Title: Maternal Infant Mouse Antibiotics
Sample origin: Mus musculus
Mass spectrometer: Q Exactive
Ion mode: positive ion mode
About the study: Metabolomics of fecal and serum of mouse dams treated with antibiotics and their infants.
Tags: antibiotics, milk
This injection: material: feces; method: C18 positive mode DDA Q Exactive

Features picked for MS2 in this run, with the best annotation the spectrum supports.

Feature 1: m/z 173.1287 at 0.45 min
strong (>30%): 114.0915 [C6H12NO+ from *CCCCNC(C)=O] 131.1180 [C6H15N2O+ loss of C2H2O]
medium (5-30%): 72.0811 [C4H10N+] 113.1074 [C6H13N2+ loss of C2H4O2] 115.0948 173.1286 [precursor]
weak (<5%): 72.0447 [C3H6NO+] 132.1213
-> Level 2: N-(4-acetamidobutyl)acetamide | C8H16N2O2 | [M+H]+ | C(CCNC(C)=O)CNC(C)=O. Class: Organic acids and derivatives > Carboxylic acids and derivatives.

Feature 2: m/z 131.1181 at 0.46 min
strong (>30%): 86.0966 [C5H12N+ loss of CH3NO]
medium (5-30%): 72.0812 [C4H10N+ loss of C2H5NO] 114.0915 [C6H12NO+ loss of NH3]
weak (<5%): 131.1181 [precursor]
-> Ion formula C6H15N2O+; adduct and structure open. Likely class: Carboxylic acids and derivatives. May be an in-source fragment. Confidence 1.00. Co-elutes with 1, which gives this ion as a fragment: possibly formed in the source.

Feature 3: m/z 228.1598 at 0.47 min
strong (>30%): 228.1597 [precursor]
medium (5-30%): 70.0655 [C4H8N+] 83.0494 [C5H7O+] 84.0810 [C5H10N+] 86.0602 [C4H8NO+] 110.0602 [C6H8NO+] 111.0442 [C6H7O2+] 128.0708 [C6H10NO2+] 192.1020 210.1129 210.1490 [C12H20NO2+ loss of H2O]
weak (<5%): 72.0811 [C4H10N+] 84.0446 [C4H6NO+] 98.0602 [C5H8NO+] 101.0598 [C5H9O2+] 149.0600 164.1072 [C10H14NO+ loss of C2H8O2] 168.0657 170.0815 [C8H12NO3+ loss of C4H10] 188.0920 192.1383 [C12H18NO+ loss of 2 H2O] 212.0918
-> Ion formula C12H22NO3+; adduct and structure open. Confidence 0.97.

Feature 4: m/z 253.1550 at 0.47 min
strong (>30%): 72.0812 [C4H10N+] 236.1285 [C13H18NO3+ loss of NH3] 253.1550 [precursor]
medium (5-30%): 60.0813 [C3H10N+] 84.0810 [C5H10N+] 100.0506 121.0650 [C8H9O+] 123.0442 [C7H7O2+] 149.0599 [C9H9O2+] 153.0549 [C8H9O3+] 153.1025 [C8H13N2O+] 165.0549 [C9H9O3+ loss of C4H12N2] 195.0655 195.1131 [C10H15N2O2+ loss of C3H6O] 237.1331 238.1190
weak (<5%): 70.0655 [C4H8N+] 101.0598 [C5H9O2+] 112.0871 126.0915 [C7H12NO+] 165.1000 176.0708 [C10H10NO2+ loss of C3H11NO]
-> Ion formula C13H21N2O3+; adduct and structure open. Likely class: Phenols. Confidence 1.00.

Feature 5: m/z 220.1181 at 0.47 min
strong (>30%): 85.0650 [C5H9O+] 90.0551 [C3H8NO2+] 114.0664 126.0916 [C7H12NO+ loss of C2H6O4] 184.0970 [C9H14NO3+ loss of 2 H2O] 202.1075 [C9H16NO4+ loss of H2O]
medium (5-30%): 60.0449 [C2H6NO+] 70.0655 [C4H8N+] 72.0812 [C4H10N+] 84.0810 [C5H10N+] 86.0966 [C5H12N+] 104.0530 115.0696 132.1021 [C6H14NO2+ loss of C3H4O3] 133.0320 142.0864 [C7H12NO2+ loss of C2H6O3] 173.1287 174.0951 174.1126 [C8H16NO3+ loss of CH2O2] 176.0707 176.1108 220.1184 [precursor]
-> Likely formula C9H17NO5 ([M+H]+, ion C9H18NO5+). Confidence 0.79.
Chance of each structure for C9H17NO5 [M+H]+: 36% pantothenic acid, CC(C)(CO)C(O)C(=O)NCCC(=O)O; 3% 3-[(2,4-dihydroxy-4-methylpentanoyl)amino]propanoic acid, CC(C)(O)CC(O)C(=O)NCCC(=O)O; 61% something else
